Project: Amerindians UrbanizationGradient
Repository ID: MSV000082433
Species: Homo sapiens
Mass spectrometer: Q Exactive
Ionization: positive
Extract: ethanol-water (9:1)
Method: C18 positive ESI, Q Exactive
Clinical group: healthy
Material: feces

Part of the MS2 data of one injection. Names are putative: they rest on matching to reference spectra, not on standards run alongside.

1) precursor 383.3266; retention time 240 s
67.0546  7 "C5H7+"
70.0655  18 "C4H8N+"
72.0811  57 "C4H10N+"
81.0700  11 "C6H9+"
93.0699  7 "C7H9+"
95.0855  13 "C7H11+"
109.1013  7 "C8H13+"
121.1012  6
133.1011  5 "C10H13+"
243.1948  6 "C14H27O3+ (loss of C8H16N2)"
348.2899  59 "C22H38NO2+ (loss of H2O + NH3)"
349.2932  6
365.3165  100 "C22H41N2O2+ (loss of H2O)"
366.3200  10
Interpretation: C22H43N2O3+; most likely C22H42N2O3 as [M+H]+. No structure assigned.

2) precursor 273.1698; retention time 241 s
79.0544  9 "C6H7+ (loss of C8H18O5)"
81.0700  11 "C6H9+ (loss of C8H16O5)"
93.0699  12 "C7H9+ (loss of C7H16O5)"
107.0855  9 "C8H11+ (loss of C6H14O5)"
111.1169  10 "C8H15+ (loss of C6H10O5)"
119.0855  9 "C9H11+ (loss of C5H14O5)"
121.1012  50
135.1168  18 "C10H15+ (loss of C4H10O5)"
139.1117  31 "C9H15O+ (loss of C5H10O4)"
145.1012  13 "C11H13+ (loss of C3H12O5)"
163.1118  32 "C11H15O+ (loss of C3H10O4)"
181.1222  11 "C11H17O2+ (loss of C3H8O3)"
227.1278  29 "C12H19O4+ (loss of C2H6O)"
245.1382  100 "C12H21O5+ (loss of C2H4)"
Interpretation: C14H25O5+; most likely C14H24O5 as [M+H]+. No structure assigned.

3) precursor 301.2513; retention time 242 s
67.0546  25 "C5H7+"
81.0700  60 "C6H9+"
95.0856  100 "C7H11+"
107.0856  26 "C8H11+ (loss of C13H22O)"
109.1012  41 "C8H13+ (loss of C13H20O)"
121.1011  35
133.1013  26 "C10H13+ (loss of C11H20O)"
135.1168  37 "C10H15+ (loss of C11H18O)"
189.1638  40 "C14H21+ (loss of C7H12O)"
201.1637  49 "C15H21+ (loss of C6H12O)"
219.1745  26 "C15H23O+ (loss of C6H10)"
237.1850  37
283.2414  44 "C21H31+ (loss of H2O)"
301.2520  46 "precursor"
Interpretation: The ion is C21H33O+.
Structure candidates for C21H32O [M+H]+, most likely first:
0.09 C#CC1(O)CCC2(C)C(CCC3C4CCCC4(C)CCC32)C1
0.08 Allylestrenol, C=CCC1(O)CCC2C3CCC4=CCCCC4C3CCC21C
0.83 not listed

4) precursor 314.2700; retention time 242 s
67.0546  14 "C5H7+"
69.0703  11 "C5H9+"
81.0701  21 "C6H9+"
93.0700  9 "C7H9+"
95.0856  18 "C7H11+"
109.1013  15 "C8H13+"
121.1012  9
125.0962  9 "C8H13O+ (loss of C10H23NO2)"
142.1591  26 "C9H20N+ (loss of C9H16O3)"
154.1228  16 "C9H16NO+ (loss of C9H20O2)"
172.1333  44 "C9H18NO2+ (loss of C9H18O)"
278.2473  14 "C18H32NO+ (loss of 2 H2O)"
296.2579  56 "C18H34NO2+ (loss of H2O)"
314.2684  100 "precursor"
Interpretation: The ion is C18H36NO3+.

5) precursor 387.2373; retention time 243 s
55.0548  27 "C4H7+"
67.0546  15 "C5H7+"
79.0544  12 "C6H7+"
81.0701  15 "C6H9+"
83.0857  23 "C6H11+"
97.1013  72 "C7H13+"
107.0856  24 "C8H11+"
125.0961  97 "C8H13O+"
135.0804  9 "C9H11O+"
143.1067  13 "C8H15O2+"
153.0911  18 "C9H13O2+"
171.1018  16 "C9H15O3+"
189.1122  100 "C9H17O4+ (loss of C11H18O3)"
387.2386  18 "precursor"
Interpretation: The ion is C20H35O7+.

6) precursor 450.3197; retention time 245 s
76.0396  43 "C2H6NO2+"
81.0701  26 "C6H9+"
95.0857  22 "C7H11+"
107.0856  29 "C8H11+"
125.0962  38
135.1168  24 "C10H15+"
189.1122  29
215.1797  23 "C16H23+"
227.1278  63
245.1381  29
321.2576  24 "C24H33+ (loss of C2H11NO5)"
339.2684  39 "C24H35O+ (loss of C2H9NO4)"
414.3010  100 "C26H40NO3+ (loss of 2 H2O)"
415.2333  35
Interpretation: C26H43NO5, [M+H]+: Glycoursodeoxycholic acid or an isomer (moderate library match). CC(CCC(=O)NCC(=O)O)C1CCC2C3C(O)CC4CC(O)CCC4(C)C3CCC12C The isomer glycodeoxycholic acid (CC(CCC(=O)NCC(=O)O)C1CCC2C3CCC4CC(O)CCC4(C)C3CC(O)C12C) fits about as well.

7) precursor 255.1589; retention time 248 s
67.0546  28 "C5H7+ (loss of C9H16O4)"
83.0493  28 "C5H7O+ (loss of C9H16O3)"
93.0700  21 "C7H9+ (loss of C7H14O4)"
109.1012  30 "C8H13+ (loss of C6H10O4)"
111.0441  98 "C6H7O2+ (loss of C8H16O2)"
111.0805  28 "C7H11O+ (loss of C7H12O3)"
121.1012  24
135.1169  39 "C10H15+ (loss of C4H8O4)"
145.1013  25 "C11H13+ (loss of C3H10O4)"
153.1275  89 "C10H17O+ (loss of C4H6O3)"
163.1119  88 "C11H15O+ (loss of C3H8O3)"
181.1224  100 "C11H17O2+ (loss of C3H6O2)"
191.1068  72 "C12H15O2+ (loss of C2H8O2)"
227.1280  83 "C12H19O4+ (loss of C2H4)"
Interpretation: C14H23O4+; most likely C14H22O4 as [M+H]+. No structure assigned.
Structure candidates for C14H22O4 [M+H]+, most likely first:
0.10 ethyl 7-(3-hydroxy-5-oxocyclopenten-1-yl)heptanoate, CCOC(=O)CCCCCCC1=CC(O)CC1=O
0.10 ethyl 7-(2,5-dioxocyclopentyl)heptanoate, CCOC(=O)CCCCCCC1C(=O)CCC1=O
0.80 not listed

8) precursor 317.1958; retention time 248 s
55.0548  14 "C4H7+"
69.0702  10 "C5H9+"
83.0857  78 "C6H11+"
95.0856  4 "C7H11+"
97.1012  22 "C7H13+"
107.0856  6 "C8H11+"
111.0805  55 "C7H11O+"
125.0961  31 "C8H13O+ (loss of C8H16O5)"
129.0910  53 "C7H13O2+ (loss of C9H16O4)"
139.0754  9 "C8H11O2+ (loss of C8H18O4)"
143.1067  8 "C8H15O2+ (loss of C8H14O4)"
157.0861  22 "C8H13O3+ (loss of C8H16O3)"
175.0966  100 "C8H15O4+ (loss of C8H14O2)"
189.1122  24 "C9H17O4+ (loss of C7H12O2)"
Interpretation: C16H29O6+; most likely C16H28O6 as [M+H]+. No structure assigned.
Structure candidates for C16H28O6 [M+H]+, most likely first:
0.14 O=C(O)CCCCCCCOC(=O)CCCCCCC(=O)O (in silico)
0.04 CCC(CCCC(=O)O)COC(=O)CCCCCCC(=O)O (in silico)
0.82 not listed

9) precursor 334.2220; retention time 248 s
55.0548  10 "C4H7+"
69.0703  7 "C5H9+"
83.0857  56 "C6H11+"
97.1012  19 "C7H13+"
111.0805  44 "C7H11O+"
125.0962  33 "C8H13O+"
129.0910  100 "C7H13O2+"
139.0754  7 "C8H11O2+ (loss of C8H21NO4)"
143.1068  10 "C8H15O2+ (loss of C8H17NO4)"
157.0861  21 "C8H13O3+ (loss of C8H19NO3)"
171.1016  7 "C9H15O3+ (loss of C7H17NO3)"
175.0966  99 "C8H15O4+ (loss of C8H17NO2)"
189.1122  43 "C9H17O4+ (loss of C7H15NO2)"
299.1845  14 "C16H27O5+ (loss of H2O + NH3)"
Interpretation: C16H32NO6+; most likely C16H28O6 as [M+NH4]+. No structure assigned.

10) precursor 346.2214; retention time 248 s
81.0701  27 "C6H9+"
95.0856  33 "C7H11+"
97.1013  11 "C7H13+"
105.0699  12 "C8H9+"
107.0856  10 "C8H11+"
109.1014  12 "C8H13+"
121.1012  11
123.0805  100 "C8H11O+"
125.0962  18 "C8H13O+"
141.0910  63 "C8H13O2+"
151.0755  30 "C9H11O2+ (loss of C8H21NO4)"
169.0862  21 "C9H13O3+ (loss of C8H19NO3)"
187.0966  47 "C9H15O4+ (loss of C8H17NO2)"
329.1961  43 "C17H29O6+ (loss of NH3)"
Interpretation: C17H32NO6+; most likely C17H28O6 as [M+NH4]+. No structure assigned.

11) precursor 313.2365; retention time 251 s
67.0546  23 "C5H7+"
71.0859  39 "C5H11+"
81.0701  23 "C6H9+"
93.0699  17 "C7H9+"
95.0856  19 "C7H11+"
99.0805  42 "C6H11O+"
107.0856  20 "C8H11+"
109.1012  20 "C8H13+"
135.1169  19 "C10H15+ (loss of C8H18O4)"
141.1274  70
163.1118  18 "C11H15O+ (loss of C7H18O3)"
169.1224  31 "C10H17O2+ (loss of C8H16O2)"
277.2158  66 "C18H29O2+ (loss of 2 H2O)"
295.2262  100 "C18H31O3+ (loss of H2O)"
Interpretation: Level 3: related to FA 18:2;O, with +O (+15.9949 Da). Formula C18H32O4, [M+H]+. Likely change: an extra oxygen (hydroxylated or oxidized form). The formula is firmer than the structure.

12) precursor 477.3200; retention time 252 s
67.0546  41 "C5H7+"
69.0703  46 "C5H9+"
81.0701  100 "C6H9+"
85.0649  40 "C5H9O+"
89.0598  93
93.0699  50 "C7H9+"
95.0856  69 "C7H11+"
99.0806  68 "C6H11O+"
107.0856  52 "C8H11+"
109.1013  46 "C8H13+"
119.0857  48 "C9H11+"
133.0860  55
133.1011  50 "C10H13+"
149.0964  42 "C10H13O+"
Interpretation: The ion is C28H45O6+.

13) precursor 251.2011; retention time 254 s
67.0546  49 "C5H7+ (loss of C11H20O2)"
81.0701  90 "C6H9+ (loss of C10H18O2)"
93.0699  43 "C7H9+ (loss of C9H18O2)"
95.0855  100 "C7H11+ (loss of C9H16O2)"
105.0699  28 "C8H9+ (loss of C8H18O2)"
107.0855  42 "C8H11+ (loss of C8H16O2)"
109.1012  51 "C8H13+ (loss of C8H14O2)"
121.1011  47
133.1012  31 "C10H13+ (loss of C6H14O2)"
135.1168  30 "C10H15+ (loss of C6H12O2)"
147.1170  33 "C11H15+ (loss of C5H12O2)"
233.1539  33
233.1899  28 "C16H25O+ (loss of H2O)"
251.2007  83 "precursor"
Interpretation: The ion is C16H27O2+.

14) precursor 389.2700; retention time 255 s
81.0701  26 "C6H9+"
89.0598  18
93.0699  19 "C7H9+"
95.0855  32 "C7H11+"
135.1168  21 "C10H15+"
145.1013  27 "C11H13+"
147.1169  40 "C11H15+"
175.1118  26 "C12H15O+"
177.1270  18 "C12H17O+"
325.2525  33 "C23H33O+ (loss of CH2O2 + H2O)"
326.2556  20
353.2476  38 "C24H33O2+ (loss of 2 H2O)"
371.2583  100 "C24H35O3+ (loss of H2O)"
389.2688  97 "precursor"
Interpretation: The ion is C24H37O4+. Likely class: Steroids and steroid derivatives.

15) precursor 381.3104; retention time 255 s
69.0713  15
72.0821  38
87.0453  9
95.0867  7
151.0755  14 "C9H11O2+"
163.0754  15 "C10H11O2+"
175.1120  7 "C12H15O+"
247.2056  7 "C17H27O+ (loss of C5H14N2O2)"
275.2002  15
292.2266  24 "C18H30NO2+ (loss of C4H11NO)"
346.2742  47 "C22H36NO2+ (loss of H2O + NH3)"
363.3007  100 "C22H39N2O2+ (loss of H2O)"
364.3058  7
381.3112  28 "precursor"
Interpretation: C22H41N2O3+; most likely C22H40N2O3 as [M+H]+. No structure assigned.

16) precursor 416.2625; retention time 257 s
55.0547  22 "C4H7+"
81.0700  36 "C6H9+"
85.0649  28 "C5H9O+"
93.0699  26 "C7H9+"
95.0855  37 "C7H11+"
99.0441  98 "C5H7O2+"
101.0598  42 "C5H9O2+"
109.1013  24 "C8H13+"
113.0597  32 "C6H9O2+"
133.1012  55 "C10H13+"
147.1168  29 "C11H15+"
175.1118  53 "C12H15O+"
193.1223  71 "C12H17O2+"
211.1327  100 "C12H19O3+"
Interpretation: C21H38NO7+; most likely C21H34O7 as [M+NH4]+. No structure assigned.

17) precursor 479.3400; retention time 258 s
69.0702  69 "C5H9+"
81.0701  100 "C6H9+"
85.0650  49 "C5H9O+"
93.0700  58 "C7H9+"
95.0856  77 "C7H11+"
99.0805  58 "C6H11O+"
105.0700  48 "C8H9+"
107.0856  56 "C8H11+"
109.1012  52 "C8H13+"
119.0855  48 "C9H11+"
121.1013  53
131.0855  46 "C10H11+"
133.1012  85 "C10H13+"
147.1170  47 "C11H15+"
Interpretation: The ion is C28H47O6+. Likely class: Prenol lipids.
Structure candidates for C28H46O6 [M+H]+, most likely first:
0.05 CCC(O)C(C)C1OC1CC(C)(O)C=CC=C(C)C1OC(=O)CC(O)CCC(C)CC=CC1C
0.04 CCC(OC)C(C)C1OC1C(O)C(C)C=CC=C(C)C1OC(=O)CC(O)CCCCC=CC1C
0.03 C=CCOC(=O)CC1CCC(C)C(C(C)=CC=CC(C)CC2(C)OC2C(C)C(OC)C(C)O)O1
0.03 CCC(O)C(C)C1OC1CC(C)C=CC=C(C)C1OC(=O)CC(O)CCC(C)C(O)C=CC1C (in silico)
0.85 not listed

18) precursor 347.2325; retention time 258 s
130.0651  5 "C9H8N+"
136.0631  3 "C7H8N2O+•"
149.0710  11 "C8H9N2O+ (loss of C12H22O2)"
159.0679  3 "C10H9NO+•"
161.0709  3 "C9H9N2O+ (loss of C11H22O2)"
174.0550  3 "C10H8NO2+ (loss of C10H23NO)"
175.0866  8 "C10H11N2O+ (loss of C10H20O2)"
192.0654  10 "C10H10NO3+ (loss of C10H21N)"
218.0813  16 "C12H12NO3+ (loss of C8H19N)"
221.0921  14 "C11H13N2O3+ (loss of C9H18)"
270.1848  4 "C18H24NO+ (loss of C2H7NO2)"
287.2114  7 "C18H27N2O+ (loss of C2H4O2)"
330.2057  7 "C20H28NO3+ (loss of NH3)"
347.2331  100 "precursor"
Interpretation: C20H31N2O3+; most likely C20H30N2O3 as [M+H]+. No structure assigned.

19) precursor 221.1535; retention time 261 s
81.0701  27 "C6H9+ (loss of C8H12O2)"
91.0542  19 "C7H7+ (loss of C7H14O2)"
93.0700  28 "C7H9+ (loss of C7H12O2)"
95.0856  23 "C7H11+ (loss of C7H10O2)"
105.0700  31 "C8H9+ (loss of C6H12O2)"
107.0857  26 "C8H11+ (loss of C6H10O2)"
119.0856  55 "C9H11+ (loss of C5H10O2)"
121.1013  25
133.1013  33 "C10H13+ (loss of C4H8O2)"
161.1326  100 "C12H17+ (loss of C2H4O2)"
175.1483  23 "C13H19+ (loss of CH2O2)"
185.1326  37 "C14H17+ (loss of 2 H2O)"
203.1431  38 "C14H19O+ (loss of H2O)"
221.1539  72 "precursor"
Interpretation: The ion is C14H21O2+.

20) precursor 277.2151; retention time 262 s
69.0702  18 "C5H9+"
81.0701  34 "C6H9+ (loss of C12H20O2)"
93.0700  29 "C7H9+ (loss of C11H20O2)"
95.0856  29 "C7H11+ (loss of C11H18O2)"
107.0855  29 "C8H11+ (loss of C10H18O2)"
109.1012  18 "C8H13+ (loss of C10H16O2)"
119.0856  17 "C9H11+ (loss of C9H18O2)"
121.1012  30
133.1013  17 "C10H13+ (loss of C8H16O2)"
135.1169  29 "C10H15+ (loss of C8H14O2)"
137.0598  100 "C8H9O2+ (loss of C10H20)"
147.1169  17 "C11H15+ (loss of C7H14O2)"
149.1325  23 "C11H17+ (loss of C7H12O2)"
277.2159  47 "precursor"
Interpretation: The ion is C18H29O2+. Likely class: Fatty Acyls.

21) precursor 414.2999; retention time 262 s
76.0396  99 "C2H6NO2+"
81.0700  27 "C6H9+"
107.0855  30 "C8H11+"
121.1012  27
135.1168  28 "C10H15+"
147.1169  31 "C11H15+"
158.0812  46 "C7H12NO3+"
161.1325  36 "C12H17+"
175.1481  34 "C13H19+"
201.1637  61 "C15H21+"
215.1796  53 "C16H23+ (loss of C10H17NO3)"
321.2575  46 "C24H33+ (loss of C2H7NO3)"
339.2684  59 "C24H35O+ (loss of C2H5NO2)"
414.3003  100 "precursor"
Interpretation: The ion is C26H40NO3+. Possibly formed in the source.

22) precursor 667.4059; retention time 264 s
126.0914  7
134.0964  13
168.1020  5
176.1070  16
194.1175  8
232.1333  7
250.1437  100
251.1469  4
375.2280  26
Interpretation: No annotation.

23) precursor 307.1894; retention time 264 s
57.0704  11 "C4H9+"
67.0546  15 "C5H7+"
85.0650  12 "C5H9O+"
93.0700  11 "C7H9+"
107.0856  15 "C8H11+"
109.1012  14 "C8H13+ (loss of C10H14O4)"
125.0962  8 "C8H13O+ (loss of C10H14O3)"
135.0805  10 "C9H11O+ (loss of C9H16O3)"
163.0754  49 "C10H11O2+ (loss of C8H16O2)"
171.1019  14 "C9H15O3+ (loss of C9H12O)"
191.1066  13 "C12H15O2+ (loss of C6H12O2)"
205.1225  100 "C13H17O2+ (loss of C5H10O2)"
289.1792  63 "C18H25O3+ (loss of H2O)"
307.1871  22 "precursor"
Interpretation: The ion is C18H27O4+.

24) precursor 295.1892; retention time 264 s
67.0546  9 "C5H7+"
69.0702  10 "C5H9+"
81.0701  14 "C6H9+"
93.0699  9 "C7H9+"
95.0856  12 "C7H11+"
107.0855  10 "C8H11+ (loss of C9H16O4)"
109.1012  8 "C8H13+ (loss of C9H14O4)"
121.1012  9
135.1168  8 "C10H15+ (loss of C7H12O4)"
137.0597  100 "C8H9O2+ (loss of C9H18O2)"
153.0909  9 "C9H13O2+ (loss of C8H14O2)"
277.1796  23 "C17H25O3+ (loss of H2O)"
277.2158  16
295.1895  10 "precursor"
Interpretation: The ion is C17H27O4+.

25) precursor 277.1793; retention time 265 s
69.0702  18 "C5H9+"
81.0700  24 "C6H9+ (loss of C11H16O3)"
83.0857  15 "C6H11+ (loss of C11H14O3)"
93.0700  18 "C7H9+ (loss of C10H16O3)"
95.0856  16 "C7H11+ (loss of C10H14O3)"
97.1013  11 "C7H13+ (loss of C10H12O3)"
107.0856  16 "C8H11+ (loss of C9H14O3)"
121.1012  16
133.1012  11 "C10H13+ (loss of C7H12O3)"
135.1168  13 "C10H15+ (loss of C7H10O3)"
137.0597  100 "C8H9O2+ (loss of C9H16O)"
224.1247  20
259.2082  18
277.1795  12 "precursor"
Interpretation: The ion is C17H25O3+.

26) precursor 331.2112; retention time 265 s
55.0547  9 "C4H7+"
67.0546  5 "C5H7+"
69.0338  4
81.0700  4
83.0857  13 "C6H11+"
97.1012  50 "C7H13+"
107.0855  11 "C8H11+"
125.0961  75 "C8H13O+"
135.0804  5 "C9H11O+ (loss of C8H20O5)"
143.1067  13 "C8H15O2+ (loss of C9H16O4)"
153.0911  7 "C9H13O2+ (loss of C8H18O4)"
171.1016  19 "C9H15O3+ (loss of C8H16O3)"
189.1122  100 "C9H17O4+ (loss of C8H14O2)"
190.1156  4
Interpretation: C17H31O6+; most likely C17H30O6 as [M+H]+. No structure assigned.
Structure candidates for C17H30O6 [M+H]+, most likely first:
0.10 O=C(O)CCCCCCCOC(=O)CCCCCCCC(=O)O (in silico)
0.90 not listed

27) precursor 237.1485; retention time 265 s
57.0704  100 "C4H9+ (loss of C10H12O3)"
67.0546  10 "C5H7+ (loss of C9H14O3)"
71.0495  32 "C4H7O+ (loss of C10H14O2)"
85.0649  87 "C5H9O+ (loss of C9H12O2)"
91.0543  13 "C7H7+ (loss of C7H14O3)"
93.0699  13 "C7H9+ (loss of C7H12O3)"
95.0492  9 "C6H7O+ (loss of C8H14O2)"
107.0856  14 "C8H11+ (loss of C6H10O3)"
117.0699  10 "C9H9+ (loss of C5H12O3)"
135.0804  65 "C9H11O+ (loss of C5H10O2)"
137.0961  46 "C9H13O+ (loss of C5H8O2)"
151.0755  9 "C9H11O2+ (loss of C5H10O)"
191.1429  13 "C13H19O+ (loss of CH2O2)"
237.1483  10 "precursor"
Interpretation: The ion is C14H21O3+.

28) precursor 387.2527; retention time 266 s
95.0856  17 "C7H11+"
97.0648  52 "C6H9O+"
107.0856  14 "C8H11+"
109.0648  43 "C7H9O+"
133.1011  12 "C10H13+"
145.1012  22 "C11H13+"
199.1483  18 "C15H19+ (loss of C9H16O4)"
211.1483  12 "C16H19+ (loss of C8H16O4)"
305.2259  13 "C23H29+ (loss of CH6O4)"
323.2367  100 "C23H31O+ (loss of CH2O2 + H2O)"
333.2203  17 "C24H29O+ (loss of 3 H2O)"
351.2321  44 "C24H31O2+ (loss of 2 H2O)"
369.2427  91 "C24H33O3+ (loss of H2O)"
387.2540  15 "precursor"
Interpretation: C24H35O4+; most likely C24H34O4 as [M+H]+. No structure assigned. Likely class: Steroids and steroid derivatives.
Structure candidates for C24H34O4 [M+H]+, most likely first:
0.40 3,12-Dioxochol-4-en-24-oic Acid, CC(CCC(=O)O)C1CCC2C3CCC4=CC(=O)CCC4(C)C3CC(=O)C12C
0.03 CC12CCC(=O)C=C1CCC1C2CCC2(C)C1C1CCC1C2(O)CCC(=O)O
0.57 not listed

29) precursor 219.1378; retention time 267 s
57.0704  100 "C4H9+ (loss of C10H10O2)"
85.0650  93 "C5H9O+ (loss of C9H10O)"
91.0542  33 "C7H7+ (loss of C7H12O2)"
105.0699  23 "C8H9+ (loss of C6H10O2)"
117.0700  30 "C9H9+ (loss of C5H10O2)"
119.0855  25 "C9H11+ (loss of C5H8O2)"
131.0855  27 "C10H11+ (loss of C4H8O2)"
135.0803  24 "C9H11O+ (loss of C5H8O)"
151.0759  23 "C9H11O2+ (loss of C5H8)"
159.1171  61 "C12H15+ (loss of C2H4O2)"
173.1328  27 "C13H17+ (loss of CH2O2)"
183.1170  27 "C14H15+ (loss of 2 H2O)"
201.1274  45 "C14H17O+ (loss of H2O)"
219.1378  80 "precursor"
Interpretation: The ion is C14H19O2+.

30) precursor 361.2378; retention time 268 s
81.0701  47 "C6H9+"
93.0700  41 "C7H9+"
95.0856  55 "C7H11+"
105.0701  28 "C8H9+"
107.0856  37 "C8H11+"
109.1012  41 "C8H13+"
119.0855  34 "C9H11+"
121.1012  40
147.1169  61 "C11H15+"
161.1326  31 "C12H17+"
203.1795  100 "C15H23+ (loss of C7H10O4)"
315.2318  38 "C21H31O2+ (loss of CH2O2)"
343.2273  36 "C22H31O3+ (loss of H2O)"
361.2371  51 "precursor"
Interpretation: The ion is C22H33O4+.

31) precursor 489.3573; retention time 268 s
95.0856  28 "C7H11+"
107.0856  24 "C8H11+"
121.1012  22
159.1169  25 "C12H15+"
161.1326  21 "C12H17+"
177.1638  24 "C13H21+"
187.1482  35 "C14H19+"
189.1638  64 "C14H21+"
201.1638  69 "C15H21+"
205.1589  100 "C14H21O+"
219.1746  34 "C15H23O+"
407.3311  47 "C29H43O+ (loss of CH6O4)"
425.3427  23 "C29H45O2+ (loss of CH2O2 + H2O)"
453.3379  22 "C30H45O3+ (loss of 2 H2O)"
Interpretation: [M+H]+ of C30H48O5: euscaphic acid, CC1CCC2(C(=O)O)CCC3(C)C(=CCC4C5(C)CC(O)C(O)C(C)(C)C5CCC43C)C2C1(C)O, or an isomer much like it.
Structure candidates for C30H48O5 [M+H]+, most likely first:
0.48 euscaphic acid, CC1CCC2(C(=O)O)CCC3(C)C(=CCC4C5(C)CC(O)C(O)C(C)(C)C5CCC43C)C2C1(C)O
0.07 arjunic acid, CC1(C)CCC2(C(=O)O)CCC3(C)C(=CCC4C5(C)CC(O)C(O)C(C)(C)C5CCC43C)C2C1O
0.04 CC(C(=O)O)C1(O)CCC2C3=CCC4C5(C)CC(O)C(O)C(C)(C)C5CCC4(C)C3(C)CCC21C
0.04 CC1(C)CCC2(C(=O)O)CCC3(C)C(=CCC4C5(C)CC(O)C(O)C(C)(C)C5CCC43C)C2(O)C1
0.37 not listed

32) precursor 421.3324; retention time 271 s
81.0701  24 "C6H9+"
95.0856  54 "C7H11+"
107.0856  21 "C8H11+"
109.1013  20 "C8H13+"
113.0961  22 "C7H13O+"
121.1012  20
147.1168  21 "C11H15+"
187.1482  19 "C14H19+"
213.1639  21 "C16H21+"
215.1797  45 "C16H23+"
241.1951  25
349.2892  38 "C26H37+ (loss of H8O4)"
367.2998  98 "C26H39O+ (loss of 3 H2O)"
385.3105  100 "C26H41O2+ (loss of 2 H2O)"
Interpretation: The ion is C26H45O4+.

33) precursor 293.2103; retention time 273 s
67.0546  30 "C5H7+"
79.0545  28 "C6H7+"
81.0701  38 "C6H9+"
93.0700  38 "C7H9+"
95.0492  32 "C6H7O+ (loss of C12H22O2)"
95.0856  37 "C7H11+ (loss of C11H18O3)"
107.0492  32 "C7H7O+ (loss of C11H22O2)"
107.0856  50 "C8H11+ (loss of C10H18O3)"
109.1013  29 "C8H13+ (loss of C10H16O3)"
119.0856  29 "C9H11+ (loss of C9H18O3)"
149.0963  49 "C10H13O+ (loss of C8H16O2)"
151.1118  30 "C10H15O+ (loss of C8H14O2)"
275.2003  100 "C18H27O2+ (loss of H2O)"
293.2101  50 "precursor"
Interpretation: The ion is C18H29O3+. Likely class: Fatty Acyls.
